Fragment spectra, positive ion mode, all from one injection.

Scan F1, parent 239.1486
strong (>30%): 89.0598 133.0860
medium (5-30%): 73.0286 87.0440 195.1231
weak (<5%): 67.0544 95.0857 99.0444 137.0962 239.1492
Composition C10H23O6+; not identified further. Possibly formed in the source. Retention time: 144 s.
Fragment ions: m/z 73.0286 C3H5O2+ (C7H18O4 lost); m/z 87.0440 C4H7O2+ (C6H16O4 lost); m/z 89.0598 C4H9O2+ (C6H14O4 lost); m/z 133.0860 C6H13O3+ (C4H10O3 lost); m/z 137.0962 C9H13O+ (CH10O5 lost); m/z 195.1231 C8H19O5+ (C2H4O lost); m/z 239.1492 C10H23O6+ precursor

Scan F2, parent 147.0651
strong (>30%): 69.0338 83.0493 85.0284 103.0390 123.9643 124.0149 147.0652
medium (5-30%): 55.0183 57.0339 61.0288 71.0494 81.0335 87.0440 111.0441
Composition C6H11O4+; not identified further. Possibly formed in the source. Retention time: 146 s.
Fragment ions: m/z 55.0183 C3H3O+ (C3H8O3 lost); m/z 57.0339 C3H5O+ (C3H6O3 lost); m/z 61.0288 C2H5O2+ (C4H6O2 lost); m/z 69.0338 C4H5O+ (C2H6O3 lost); m/z 71.0494 C4H7O+ (C2H4O3 lost); m/z 81.0335 C5H5O+ (CH6O3 lost); m/z 83.0493 C5H7O+ (CH2O2 + H2O lost); m/z 85.0284 C4H5O2+ (C2H6O2 lost); m/z 87.0440 C4H7O2+ (C2H4O2 lost); m/z 103.0390 C4H7O3+ (C2H4O lost); m/z 111.0441 C6H7O2+ (2 H2O lost); m/z 147.0652 C6H11O4+ precursor

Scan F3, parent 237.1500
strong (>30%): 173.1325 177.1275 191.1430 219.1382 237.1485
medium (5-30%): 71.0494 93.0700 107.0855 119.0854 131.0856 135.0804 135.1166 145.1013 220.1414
Composition C14H21O3+; not identified further. Retention time: 152 s.
Fragment ions: m/z 71.0494 C4H7O+ (C10H14O2 lost); m/z 93.0700 C7H9+ (C7H12O3 lost); m/z 107.0855 C8H11+ (C6H10O3 lost); m/z 119.0854 C9H11+ (C5H10O3 lost); m/z 131.0856 C10H11+ (C4H10O3 lost); m/z 135.0804 C9H11O+ (C5H10O2 lost); m/z 135.1166 C10H15+ (C4H6O3 lost); m/z 145.1013 C11H13+ (C3H8O3 lost); m/z 173.1325 C13H17+ (CH2O2 + H2O lost); m/z 177.1275 C12H17O+ (C2H4O2 lost); m/z 191.1430 C13H19O+ (CH2O2 lost); m/z 219.1382 C14H19O2+ (H2O lost); m/z 237.1485 C14H21O3+ precursor

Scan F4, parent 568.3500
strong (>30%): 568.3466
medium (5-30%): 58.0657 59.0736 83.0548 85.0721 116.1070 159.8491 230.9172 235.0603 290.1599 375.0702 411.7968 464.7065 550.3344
Unknown. Retention time: 157 s.

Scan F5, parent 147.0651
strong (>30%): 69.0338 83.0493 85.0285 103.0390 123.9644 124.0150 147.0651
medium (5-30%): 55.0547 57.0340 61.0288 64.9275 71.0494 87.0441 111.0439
Composition C6H11O4+; not identified further. Retention time: 159 s.
Possible structures (probability): 0.21 Isosorbide, OC1COC2C(O)COC12 as [M+H]+; 0.08 1,5-anhydro-glucitol, OCC1OCC(O)C(O)C1O as [M+H-H2O]+; 0.07 Arabino-2-deoxyhexose, OCC1OC(O)CC(O)C1O as [M+H-H2O]+; 0.05 2-[(1R)-1,2-dihydroxyethyl]oxolane-3,4-diol, OCC(O)C1OCC(O)C1O as [M+H-H2O]+; 0.03 5-[(1R)-1,2-dihydroxyethyl]oxolane-2,4-diol, OCC(O)C1OC(O)CC1O as [M+H-H2O]+; 0.56 something else
Fragment ions: m/z 55.0547 C4H7+ (C2H4O4 lost); m/z 57.0340 C3H5O+ (C3H6O3 lost); m/z 61.0288 C2H5O2+ (C4H6O2 lost); m/z 69.0338 C4H5O+ (C2H6O3 lost); m/z 71.0494 C4H7O+ (C2H4O3 lost); m/z 83.0493 C5H7O+ (CH2O2 + H2O lost); m/z 85.0285 C4H5O2+ (C2H6O2 lost); m/z 87.0441 C4H7O2+ (C2H4O2 lost); m/z 103.0390 C4H7O3+ (C2H4O lost); m/z 111.0439 C6H7O2+ (2 H2O lost); m/z 147.0651 C6H11O4+ precursor

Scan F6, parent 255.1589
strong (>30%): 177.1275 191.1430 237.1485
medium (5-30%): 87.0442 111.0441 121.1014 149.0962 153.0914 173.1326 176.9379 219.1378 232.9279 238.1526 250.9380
Likely formula C14H22O4 ([M+H]+, ion C14H23O4+). Retention time: 164 s.
Fragment ions: m/z 87.0442 C4H7O2+ (C10H16O2 lost); m/z 111.0441 C6H7O2+ (C8H16O2 lost); m/z 121.1014 C9H13+ (C5H10O4 lost); m/z 149.0962 C10H13O+ (C4H10O3 lost); m/z 153.0914 C9H13O2+ (C5H10O2 lost); m/z 173.1326 C13H17+ (CH6O4 lost); m/z 177.1275 C12H17O+ (C2H6O3 lost); m/z 191.1430 C13H19O+ (CH2O2 + H2O lost); m/z 219.1378 C14H19O2+ (2 H2O lost); m/z 237.1485 C14H21O3+ (H2O lost)

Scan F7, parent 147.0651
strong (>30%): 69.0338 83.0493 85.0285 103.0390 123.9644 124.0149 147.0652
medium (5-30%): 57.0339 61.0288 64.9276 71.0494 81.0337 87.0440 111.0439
Composition C6H11O4+; not identified further. Retention time: 170 s.
Possible structures (probability): 0.21 Isosorbide, OC1COC2C(O)COC12 as [M+H]+; 0.08 1,5-anhydro-glucitol, OCC1OCC(O)C(O)C1O as [M+H-H2O]+; 0.07 Arabino-2-deoxyhexose, OCC1OC(O)CC(O)C1O as [M+H-H2O]+; 0.05 2-[(1R)-1,2-dihydroxyethyl]oxolane-3,4-diol, OCC(O)C1OCC(O)C1O as [M+H-H2O]+; 0.03 5-[(1R)-1,2-dihydroxyethyl]oxolane-2,4-diol, OCC(O)C1OC(O)CC1O as [M+H-H2O]+; 0.56 something else
Fragment ions: m/z 57.0339 C3H5O+ (C3H6O3 lost); m/z 61.0288 C2H5O2+ (C4H6O2 lost); m/z 69.0338 C4H5O+ (C2H6O3 lost); m/z 71.0494 C4H7O+ (C2H4O3 lost); m/z 81.0337 C5H5O+ (CH6O3 lost); m/z 83.0493 C5H7O+ (CH2O2 + H2O lost); m/z 85.0285 C4H5O2+ (C2H6O2 lost); m/z 87.0440 C4H7O2+ (C2H4O2 lost); m/z 103.0390 C4H7O3+ (C2H4O lost); m/z 111.0439 C6H7O2+ (2 H2O lost); m/z 147.0652 C6H11O4+ precursor

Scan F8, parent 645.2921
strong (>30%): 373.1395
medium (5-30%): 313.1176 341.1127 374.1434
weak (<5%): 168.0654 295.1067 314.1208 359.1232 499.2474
Unknown. Retention time: 174 s.

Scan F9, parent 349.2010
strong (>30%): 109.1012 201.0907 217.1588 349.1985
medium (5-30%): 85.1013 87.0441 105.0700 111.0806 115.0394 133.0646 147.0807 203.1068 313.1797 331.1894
Composition C20H29O5+; not identified further. Retention time: 180 s.
Fragment ions: m/z 85.1013 C6H13+; m/z 87.0441 C4H7O2+; m/z 105.0700 C8H9+; m/z 109.1012 C8H13+; m/z 111.0806 C7H11O+; m/z 115.0394 C5H7O3+; m/z 133.0646 C9H9O+; m/z 147.0807 C10H11O+; m/z 201.0907 C13H13O2+ (C7H16O3 lost); m/z 203.1068 C13H15O2+ (C7H14O3 lost); m/z 217.1588 C15H21O+ (C5H8O4 lost); m/z 313.1797 C20H25O3+ (2 H2O lost); m/z 331.1894 C20H27O4+ (H2O lost); m/z 349.1985 C20H29O5+ precursor

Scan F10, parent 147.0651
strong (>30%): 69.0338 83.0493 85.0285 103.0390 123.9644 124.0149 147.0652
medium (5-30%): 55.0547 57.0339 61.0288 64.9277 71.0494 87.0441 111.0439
Composition C6H11O4+; not identified further. Retention time: 180 s.
Possible structures (probability): 0.21 Isosorbide, OC1COC2C(O)COC12 as [M+H]+; 0.08 1,5-anhydro-glucitol, OCC1OCC(O)C(O)C1O as [M+H-H2O]+; 0.07 Arabino-2-deoxyhexose, OCC1OC(O)CC(O)C1O as [M+H-H2O]+; 0.05 2-[(1R)-1,2-dihydroxyethyl]oxolane-3,4-diol, OCC(O)C1OCC(O)C1O as [M+H-H2O]+; 0.03 5-[(1R)-1,2-dihydroxyethyl]oxolane-2,4-diol, OCC(O)C1OC(O)CC1O as [M+H-H2O]+; 0.56 something else
Fragment ions: m/z 55.0547 C4H7+ (C2H4O4 lost); m/z 57.0339 C3H5O+ (C3H6O3 lost); m/z 61.0288 C2H5O2+ (C4H6O2 lost); m/z 69.0338 C4H5O+ (C2H6O3 lost); m/z 71.0494 C4H7O+ (C2H4O3 lost); m/z 83.0493 C5H7O+ (CH2O2 + H2O lost); m/z 85.0285 C4H5O2+ (C2H6O2 lost); m/z 87.0441 C4H7O2+ (C2H4O2 lost); m/z 103.0390 C4H7O3+ (C2H4O lost); m/z 111.0439 C6H7O2+ (2 H2O lost); m/z 147.0652 C6H11O4+ precursor

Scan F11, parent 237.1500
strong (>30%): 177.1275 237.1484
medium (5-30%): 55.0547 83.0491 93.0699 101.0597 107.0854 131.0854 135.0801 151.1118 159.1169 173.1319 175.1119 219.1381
Composition C14H21O3+; not identified further. Retention time: 187 s.
Fragment ions: m/z 55.0547 C4H7+ (C10H14O3 lost); m/z 83.0491 C5H7O+ (C9H14O2 lost); m/z 93.0699 C7H9+ (C7H12O3 lost); m/z 101.0597 C5H9O2+ (C9H12O lost); m/z 107.0854 C8H11+ (C6H10O3 lost); m/z 131.0854 C10H11+ (C4H10O3 lost); m/z 135.0801 C9H11O+ (C5H10O2 lost); m/z 151.1118 C10H15O+ (C4H6O2 lost); m/z 159.1169 C12H15+ (C2H6O3 lost); m/z 173.1319 C13H17+ (CH2O2 + H2O lost); m/z 175.1119 C12H15O+ (C2H6O2 lost); m/z 177.1275 C12H17O+ (C2H4O2 lost); m/z 219.1381 C14H19O2+ (H2O lost); m/z 237.1484 C14H21O3+ precursor

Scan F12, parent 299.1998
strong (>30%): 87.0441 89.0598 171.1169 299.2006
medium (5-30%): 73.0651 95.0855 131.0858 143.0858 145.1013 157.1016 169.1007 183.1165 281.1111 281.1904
Composition C20H27O2+; not identified further. Retention time: 189 s.
Fragment ions: m/z 73.0651 C4H9O+; m/z 87.0441 C4H7O2+; m/z 95.0855 C7H11+; m/z 131.0858 C10H11+ (C10H16O2 lost); m/z 143.0858 C11H11+ (C9H16O2 lost); m/z 145.1013 C11H13+ (C9H14O2 lost); m/z 157.1016 C12H13+ (C8H14O2 lost); m/z 169.1007 C13H13+ (C7H14O2 lost); m/z 171.1169 C13H15+ (C7H12O2 lost); m/z 183.1165 C14H15+ (C6H12O2 lost); m/z 281.1904 C20H25O+ (H2O lost); m/z 299.2006 C20H27O2+ precursor

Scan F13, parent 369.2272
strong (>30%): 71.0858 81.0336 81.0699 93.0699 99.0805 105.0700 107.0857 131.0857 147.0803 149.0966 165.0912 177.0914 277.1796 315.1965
Ion formula probably C20H33O6+. Retention time: 189 s.
Fragment ions: m/z 71.0858 C5H11+; m/z 81.0336 C5H5O+; m/z 81.0699 C6H9+; m/z 93.0699 C7H9+; m/z 99.0805 C6H11O+; m/z 105.0700 C8H9+; m/z 107.0857 C8H11+; m/z 131.0857 C10H11+; m/z 147.0803 C10H11O+; m/z 149.0966 C10H13O+; m/z 165.0912 C10H13O2+; m/z 177.0914 C11H13O2+ (C9H20O4 lost); m/z 277.1796 C17H25O3+ (C3H8O3 lost); m/z 315.1965 C20H27O3+ (3 H2O lost)

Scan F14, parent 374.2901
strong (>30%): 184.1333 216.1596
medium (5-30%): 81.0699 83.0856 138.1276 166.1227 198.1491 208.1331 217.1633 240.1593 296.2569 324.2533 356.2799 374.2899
Likely formula C20H39NO5 ([M+H]+, ion C20H40NO5+). Retention time: 189 s.
Fragment ions: m/z 81.0699 C6H9+; m/z 83.0856 C6H11+; m/z 138.1276 C9H16N+; m/z 166.1227 C10H16NO+; m/z 184.1333 C10H18NO2+ (C10H22O3 lost); m/z 198.1491 C11H20NO2+ (C9H20O3 lost); m/z 216.1596 C11H22NO3+ (C9H18O2 lost); m/z 296.2569 C18H34NO2+ (C2H6O3 lost); m/z 324.2533 C19H34NO3+ (CH6O2 lost); m/z 356.2799 C20H38NO4+ (H2O lost); m/z 374.2899 C20H40NO5+ precursor

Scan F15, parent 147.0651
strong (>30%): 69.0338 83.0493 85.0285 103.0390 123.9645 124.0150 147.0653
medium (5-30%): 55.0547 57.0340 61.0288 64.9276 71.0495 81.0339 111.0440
Composition C6H11O4+; not identified further. Retention time: 192 s.
Possible structures (probability): 0.21 Isosorbide, OC1COC2C(O)COC12 as [M+H]+; 0.08 1,5-anhydro-glucitol, OCC1OCC(O)C(O)C1O as [M+H-H2O]+; 0.07 Arabino-2-deoxyhexose, OCC1OC(O)CC(O)C1O as [M+H-H2O]+; 0.05 2-[(1R)-1,2-dihydroxyethyl]oxolane-3,4-diol, OCC(O)C1OCC(O)C1O as [M+H-H2O]+; 0.03 5-[(1R)-1,2-dihydroxyethyl]oxolane-2,4-diol, OCC(O)C1OC(O)CC1O as [M+H-H2O]+; 0.56 something else
Fragment ions: m/z 55.0547 C4H7+ (C2H4O4 lost); m/z 57.0340 C3H5O+ (C3H6O3 lost); m/z 61.0288 C2H5O2+ (C4H6O2 lost); m/z 69.0338 C4H5O+ (C2H6O3 lost); m/z 71.0495 C4H7O+ (C2H4O3 lost); m/z 81.0339 C5H5O+ (CH6O3 lost); m/z 83.0493 C5H7O+ (CH2O2 + H2O lost); m/z 85.0285 C4H5O2+ (C2H6O2 lost); m/z 103.0390 C4H7O3+ (C2H4O lost); m/z 111.0440 C6H7O2+ (2 H2O lost); m/z 147.0653 C6H11O4+ precursor

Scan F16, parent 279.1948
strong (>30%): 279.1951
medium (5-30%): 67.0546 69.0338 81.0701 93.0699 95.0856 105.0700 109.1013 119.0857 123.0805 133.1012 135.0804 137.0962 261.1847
Composition C17H27O3+; not identified further. Retention time: 195 s.
Fragment ions: m/z 67.0546 C5H7+; m/z 69.0338 C4H5O+; m/z 81.0701 C6H9+ (C11H18O3 lost); m/z 93.0699 C7H9+ (C10H18O3 lost); m/z 95.0856 C7H11+ (C10H16O3 lost); m/z 105.0700 C8H9+ (C9H18O3 lost); m/z 109.1013 C8H13+ (C9H14O3 lost); m/z 119.0857 C9H11+ (C8H16O3 lost); m/z 123.0805 C8H11O+ (C9H16O2 lost); m/z 133.1012 C10H13+ (C7H14O3 lost); m/z 135.0804 C9H11O+ (C8H16O2 lost); m/z 137.0962 C9H13O+ (C8H14O2 lost); m/z 261.1847 C17H25O2+ (H2O lost); m/z 279.1951 C17H27O3+ precursor

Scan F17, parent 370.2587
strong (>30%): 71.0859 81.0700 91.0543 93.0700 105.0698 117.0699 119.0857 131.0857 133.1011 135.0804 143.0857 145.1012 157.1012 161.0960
Likely formula C20H32O5 ([M+NH4]+, ion C20H36NO5+). Retention time: 204 s.
Fragment ions: m/z 71.0859 C5H11+; m/z 81.0700 C6H9+; m/z 91.0543 C7H7+; m/z 93.0700 C7H9+; m/z 105.0698 C8H9+; m/z 117.0699 C9H9+; m/z 119.0857 C9H11+; m/z 131.0857 C10H11+; m/z 133.1011 C10H13+; m/z 135.0804 C9H11O+; m/z 143.0857 C11H11+; m/z 145.1012 C11H13+; m/z 157.1012 C12H13+; m/z 161.0960 C11H13O+

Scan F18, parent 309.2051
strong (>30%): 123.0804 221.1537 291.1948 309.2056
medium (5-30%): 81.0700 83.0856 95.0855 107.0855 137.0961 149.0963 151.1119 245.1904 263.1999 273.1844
Composition C18H29O4+; not identified further. Retention time: 204 s.
Fragment ions: m/z 81.0700 C6H9+; m/z 83.0856 C6H11+; m/z 95.0855 C7H11+; m/z 107.0855 C8H11+; m/z 123.0804 C8H11O+ (C10H18O3 lost); m/z 137.0961 C9H13O+ (C9H16O3 lost); m/z 149.0963 C10H13O+ (C8H16O3 lost); m/z 151.1119 C10H15O+ (C8H14O3 lost); m/z 221.1537 C14H21O2+ (C4H8O2 lost); m/z 245.1904 C17H25O+ (CH2O2 + H2O lost); m/z 263.1999 C17H27O2+ (CH2O2 lost); m/z 273.1844 C18H25O2+ (2 H2O lost); m/z 291.1948 C18H27O3+ (H2O lost); m/z 309.2056 C18H29O4+ precursor

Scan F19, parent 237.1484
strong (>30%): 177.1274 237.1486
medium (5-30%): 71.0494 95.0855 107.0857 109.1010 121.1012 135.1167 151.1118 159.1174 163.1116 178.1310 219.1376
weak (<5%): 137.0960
Composition C14H21O3+; not identified further. Retention time: 208 s.
Fragment ions: m/z 71.0494 C4H7O+ (C10H14O2 lost); m/z 95.0855 C7H11+ (C7H10O3 lost); m/z 107.0857 C8H11+ (C6H10O3 lost); m/z 109.1010 C8H13+ (C6H8O3 lost); m/z 121.1012 C9H13+ (C5H8O3 lost); m/z 135.1167 C10H15+ (C4H6O3 lost); m/z 137.0960 C9H13O+ (C5H8O2 lost); m/z 151.1118 C10H15O+ (C4H6O2 lost); m/z 159.1174 C12H15+ (C2H6O3 lost); m/z 163.1116 C11H15O+ (C3H6O2 lost); m/z 177.1274 C12H17O+ (C2H4O2 lost); m/z 219.1376 C14H19O2+ (H2O lost); m/z 237.1486 C14H21O3+ precursor

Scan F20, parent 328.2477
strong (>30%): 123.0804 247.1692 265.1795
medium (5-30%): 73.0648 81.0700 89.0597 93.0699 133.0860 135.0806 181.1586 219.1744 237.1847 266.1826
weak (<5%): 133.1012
Likely formula C18H30O4 ([M+NH4]+, ion C18H34NO4+). Retention time: 210 s.
Fragment ions: m/z 73.0648 C4H9O+; m/z 81.0700 C6H9+; m/z 93.0699 C7H9+; m/z 123.0804 C8H11O+; m/z 133.1012 C10H13+ (C8H21NO4 lost); m/z 135.0806 C9H11O+ (C9H23NO3 lost); m/z 181.1586 C12H21O+ (C6H13NO3 lost); m/z 219.1744 C15H23O+ (C3H11NO3 lost); m/z 237.1847 C15H25O2+ (C3H9NO2 lost); m/z 247.1692 C16H23O2+ (C2H11NO2 lost); m/z 265.1795 C16H25O3+ (C2H9NO lost)

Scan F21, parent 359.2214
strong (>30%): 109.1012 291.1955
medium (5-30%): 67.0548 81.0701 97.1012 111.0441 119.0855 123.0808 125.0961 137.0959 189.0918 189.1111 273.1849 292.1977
Composition C22H31O4+; not identified further. Retention time: 211 s.
Fragment ions: m/z 67.0548 C5H7+; m/z 81.0701 C6H9+; m/z 97.1012 C7H13+; m/z 109.1012 C8H13+; m/z 111.0441 C6H7O2+; m/z 119.0855 C9H11+; m/z 123.0808 C8H11O+; m/z 125.0961 C8H13O+; m/z 137.0959 C9H13O+; m/z 189.0918 C12H13O2+ (C10H18O2 lost); m/z 189.1111 C9H17O4+ (C13H14 lost); m/z 273.1849 C18H25O2+ (C4H6O2 lost); m/z 291.1955 C18H27O3+ (C4H4O lost)

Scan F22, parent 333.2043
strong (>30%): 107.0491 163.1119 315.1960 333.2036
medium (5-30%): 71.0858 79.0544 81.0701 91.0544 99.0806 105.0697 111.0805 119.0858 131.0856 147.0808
Composition C20H29O4+; not identified further. Retention time: 213 s.
Fragment ions: m/z 71.0858 C5H11+; m/z 79.0544 C6H7+; m/z 81.0701 C6H9+; m/z 91.0544 C7H7+; m/z 99.0806 C6H11O+; m/z 105.0697 C8H9+; m/z 107.0491 C7H7O+; m/z 111.0805 C7H11O+; m/z 119.0858 C9H11+; m/z 131.0856 C10H11+; m/z 147.0808 C10H11O+ (C10H18O3 lost); m/z 163.1119 C11H15O+ (C9H14O3 lost); m/z 315.1960 C20H27O3+ (H2O lost); m/z 333.2036 C20H29O4+ precursor

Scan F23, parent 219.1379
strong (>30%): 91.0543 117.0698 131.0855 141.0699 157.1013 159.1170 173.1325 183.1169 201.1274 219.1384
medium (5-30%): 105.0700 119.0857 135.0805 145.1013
Composition C14H19O2+; not identified further. Retention time: 218 s.
Fragment ions: m/z 91.0543 C7H7+ (C7H12O2 lost); m/z 105.0700 C8H9+ (C6H10O2 lost); m/z 117.0698 C9H9+ (C5H10O2 lost); m/z 119.0857 C9H11+ (C5H8O2 lost); m/z 131.0855 C10H11+ (C4H8O2 lost); m/z 135.0805 C9H11O+ (C5H8O lost); m/z 141.0699 C11H9+ (C3H10O2 lost); m/z 145.1013 C11H13+ (C3H6O2 lost); m/z 157.1013 C12H13+ (C2H6O2 lost); m/z 159.1170 C12H15+ (C2H4O2 lost); m/z 173.1325 C13H17+ (CH2O2 lost); m/z 183.1169 C14H15+ (2 H2O lost); m/z 201.1274 C14H17O+ (H2O lost); m/z 219.1384 C14H19O2+ precursor

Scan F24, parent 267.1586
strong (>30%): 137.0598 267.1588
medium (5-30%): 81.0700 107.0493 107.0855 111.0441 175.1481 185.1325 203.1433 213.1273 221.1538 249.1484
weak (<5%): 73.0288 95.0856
Composition C15H23O4+; not identified further. Retention time: 221 s.
Fragment ions: m/z 73.0288 C3H5O2+ (C12H18O2 lost); m/z 81.0700 C6H9+ (C9H14O4 lost); m/z 95.0856 C7H11+ (C8H12O4 lost); m/z 107.0493 C7H7O+ (C8H16O3 lost); m/z 107.0855 C8H11+ (C7H12O4 lost); m/z 111.0441 C6H7O2+ (C9H16O2 lost); m/z 137.0598 C8H9O2+ (C7H14O2 lost); m/z 175.1481 C13H19+ (C2H4O4 lost); m/z 185.1325 C14H17+ (CH6O4 lost); m/z 203.1433 C14H19O+ (CH2O2 + H2O lost); m/z 213.1273 C15H17O+ (3 H2O lost); m/z 221.1538 C14H21O2+ (CH2O2 lost); m/z 249.1484 C15H21O3+ (H2O lost); m/z 267.1588 C15H23O4+ precursor

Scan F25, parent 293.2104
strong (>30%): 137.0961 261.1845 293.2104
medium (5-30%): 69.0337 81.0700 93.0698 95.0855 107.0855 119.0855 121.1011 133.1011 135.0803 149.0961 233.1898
Composition C18H29O3+; not identified further. Retention time: 222 s.
Fragment ions: m/z 69.0337 C4H5O+; m/z 81.0700 C6H9+; m/z 93.0698 C7H9+; m/z 95.0855 C7H11+ (C11H18O3 lost); m/z 107.0855 C8H11+ (C10H18O3 lost); m/z 119.0855 C9H11+ (C9H18O3 lost); m/z 121.1011 C9H13+ (C9H16O3 lost); m/z 133.1011 C10H13+ (C8H16O3 lost); m/z 135.0803 C9H11O+ (C9H18O2 lost); m/z 137.0961 C9H13O+ (C9H16O2 lost); m/z 149.0961 C10H13O+ (C8H16O2 lost); m/z 233.1898 C16H25O+ (C2H4O2 lost); m/z 261.1845 C17H25O2+ (CH4O lost); m/z 293.2104 C18H29O3+ precursor

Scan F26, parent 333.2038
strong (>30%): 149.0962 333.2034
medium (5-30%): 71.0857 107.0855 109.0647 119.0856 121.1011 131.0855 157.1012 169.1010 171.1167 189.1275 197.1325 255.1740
Not annotated. Retention time: 225 s.

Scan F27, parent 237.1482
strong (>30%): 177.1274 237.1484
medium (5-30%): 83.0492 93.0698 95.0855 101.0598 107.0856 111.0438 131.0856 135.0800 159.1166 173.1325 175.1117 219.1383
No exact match. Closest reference: 7-methylidene-10-oxo-4-propan-2-ylundec-5-enoic acid, C=C(C=CC(CCC(=O)O)C(C)C)CCC(C)=O ([M+H-H2O]+ 235.1693), shifted by +1.9793 (+O -CH2). Ion formula C14H21O3+. The link is tentative. Retention time: 226 s.
Fragment ions: m/z 83.0492 C5H7O+ (C9H14O2 lost); m/z 93.0698 C7H9+ (C7H12O3 lost); m/z 95.0855 C7H11+ (C7H10O3 lost); m/z 101.0598 C5H9O2+ (C9H12O lost); m/z 107.0856 C8H11+ (C6H10O3 lost); m/z 111.0438 C6H7O2+ (C8H14O lost); m/z 131.0856 C10H11+ (C4H10O3 lost); m/z 135.0800 C9H11O+ (C5H10O2 lost); m/z 159.1166 C12H15+ (C2H6O3 lost); m/z 173.1325 C13H17+ (CH2O2 + H2O lost); m/z 175.1117 C12H15O+ (C2H6O2 lost); m/z 177.1274 C12H17O+ (C2H4O2 lost); m/z 219.1383 C14H19O2+ (H2O lost); m/z 237.1484 C14H21O3+ precursor

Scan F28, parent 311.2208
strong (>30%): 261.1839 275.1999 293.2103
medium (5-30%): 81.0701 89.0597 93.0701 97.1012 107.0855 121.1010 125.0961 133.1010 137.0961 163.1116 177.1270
Composition C18H31O4+; not identified further. Retention time: 226 s.
Fragment ions: m/z 81.0701 C6H9+; m/z 93.0701 C7H9+; m/z 97.1012 C7H13+; m/z 107.0855 C8H11+; m/z 121.1010 C9H13+ (C9H18O4 lost); m/z 125.0961 C8H13O+ (C10H18O3 lost); m/z 133.1010 C10H13+ (C8H18O4 lost); m/z 137.0961 C9H13O+ (C9H18O3 lost); m/z 163.1116 C11H15O+ (C7H16O3 lost); m/z 177.1270 C12H17O+ (C6H14O3 lost); m/z 261.1839 C17H25O2+ (CH6O2 lost); m/z 275.1999 C18H27O2+ (2 H2O lost); m/z 293.2103 C18H29O3+ (H2O lost)

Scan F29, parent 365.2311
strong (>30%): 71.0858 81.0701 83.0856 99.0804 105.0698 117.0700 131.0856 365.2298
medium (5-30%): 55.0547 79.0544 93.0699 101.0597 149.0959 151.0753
Composition C21H33O5+; not identified further. Retention time: 229 s.
Fragment ions: m/z 55.0547 C4H7+; m/z 71.0858 C5H11+; m/z 79.0544 C6H7+; m/z 81.0701 C6H9+; m/z 83.0856 C6H11+; m/z 93.0699 C7H9+; m/z 99.0804 C6H11O+; m/z 101.0597 C5H9O2+; m/z 105.0698 C8H9+; m/z 117.0700 C9H9+; m/z 131.0856 C10H11+; m/z 149.0959 C10H13O+; m/z 151.0753 C9H11O2+; m/z 365.2298 C21H33O5+ precursor

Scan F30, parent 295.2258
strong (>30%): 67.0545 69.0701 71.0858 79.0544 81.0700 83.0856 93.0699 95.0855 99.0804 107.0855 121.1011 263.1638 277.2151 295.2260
Composition C18H31O3+; not identified further. Retention time: 230 s.
Fragment ions: m/z 67.0545 C5H7+; m/z 69.0701 C5H9+; m/z 71.0858 C5H11+; m/z 79.0544 C6H7+; m/z 81.0700 C6H9+; m/z 83.0856 C6H11+; m/z 93.0699 C7H9+; m/z 95.0855 C7H11+; m/z 99.0804 C6H11O+ (C12H20O2 lost); m/z 107.0855 C8H11+ (C10H20O3 lost); m/z 121.1011 C9H13+ (C9H18O3 lost); m/z 277.2151 C18H29O2+ (H2O lost); m/z 295.2260 C18H31O3+ precursor

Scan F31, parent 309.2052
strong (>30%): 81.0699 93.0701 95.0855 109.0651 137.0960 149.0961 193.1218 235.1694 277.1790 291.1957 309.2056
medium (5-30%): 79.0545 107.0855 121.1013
Composition C18H29O4+; not identified further. Retention time: 231 s.
Fragment ions: m/z 79.0545 C6H7+; m/z 81.0699 C6H9+; m/z 93.0701 C7H9+; m/z 95.0855 C7H11+; m/z 107.0855 C8H11+; m/z 109.0651 C7H9O+; m/z 121.1013 C9H13+ (C9H16O4 lost); m/z 137.0960 C9H13O+ (C9H16O3 lost); m/z 149.0961 C10H13O+ (C8H16O3 lost); m/z 193.1218 C12H17O2+ (C6H12O2 lost); m/z 235.1694 C15H23O2+ (C3H6O2 lost); m/z 277.1790 C17H25O3+ (CH4O lost); m/z 291.1957 C18H27O3+ (H2O lost); m/z 309.2056 C18H29O4+ precursor

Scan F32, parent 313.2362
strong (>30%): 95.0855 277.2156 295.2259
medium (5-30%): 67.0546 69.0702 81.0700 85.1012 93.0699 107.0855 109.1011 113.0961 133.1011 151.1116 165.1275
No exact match. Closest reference: FA 18:2;O3 ([M+H-H2O]+ 311.2217), shifted by +2.0157 (+H2). That gives C18H33O4+. Treat the relationship as a lead only. Retention time: 233 s.
Fragment ions: m/z 67.0546 C5H7+; m/z 69.0702 C5H9+; m/z 81.0700 C6H9+; m/z 85.1012 C6H13+; m/z 93.0699 C7H9+; m/z 95.0855 C7H11+; m/z 107.0855 C8H11+; m/z 109.1011 C8H13+; m/z 113.0961 C7H13O+; m/z 133.1011 C10H13+ (C8H20O4 lost); m/z 151.1116 C10H15O+ (C8H18O3 lost); m/z 165.1275 C11H17O+ (C7H16O3 lost); m/z 277.2156 C18H29O2+ (2 H2O lost); m/z 295.2259 C18H31O3+ (H2O lost)

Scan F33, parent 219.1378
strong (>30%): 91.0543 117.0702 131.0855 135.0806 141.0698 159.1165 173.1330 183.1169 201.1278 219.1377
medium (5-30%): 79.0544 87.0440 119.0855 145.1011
Composition C14H19O2+; not identified further. Retention time: 239 s.
Fragment ions: m/z 79.0544 C6H7+ (C8H12O2 lost); m/z 87.0440 C4H7O2+ (C10H12 lost); m/z 91.0543 C7H7+ (C7H12O2 lost); m/z 117.0702 C9H9+ (C5H10O2 lost); m/z 119.0855 C9H11+ (C5H8O2 lost); m/z 131.0855 C10H11+ (C4H8O2 lost); m/z 135.0806 C9H11O+ (C5H8O lost); m/z 141.0698 C11H9+ (C3H10O2 lost); m/z 145.1011 C11H13+ (C3H6O2 lost); m/z 159.1165 C12H15+ (C2H4O2 lost); m/z 173.1330 C13H17+ (CH2O2 lost); m/z 183.1169 C14H15+ (2 H2O lost); m/z 201.1278 C14H17O+ (H2O lost); m/z 219.1377 C14H19O2+ precursor

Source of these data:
Source given for the study: environmental samples
Acquired on: Q Exactive
Preparation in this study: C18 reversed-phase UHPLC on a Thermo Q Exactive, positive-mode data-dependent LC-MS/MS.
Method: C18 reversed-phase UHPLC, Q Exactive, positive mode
Data set: EMP 500 Metabolomics
Accession: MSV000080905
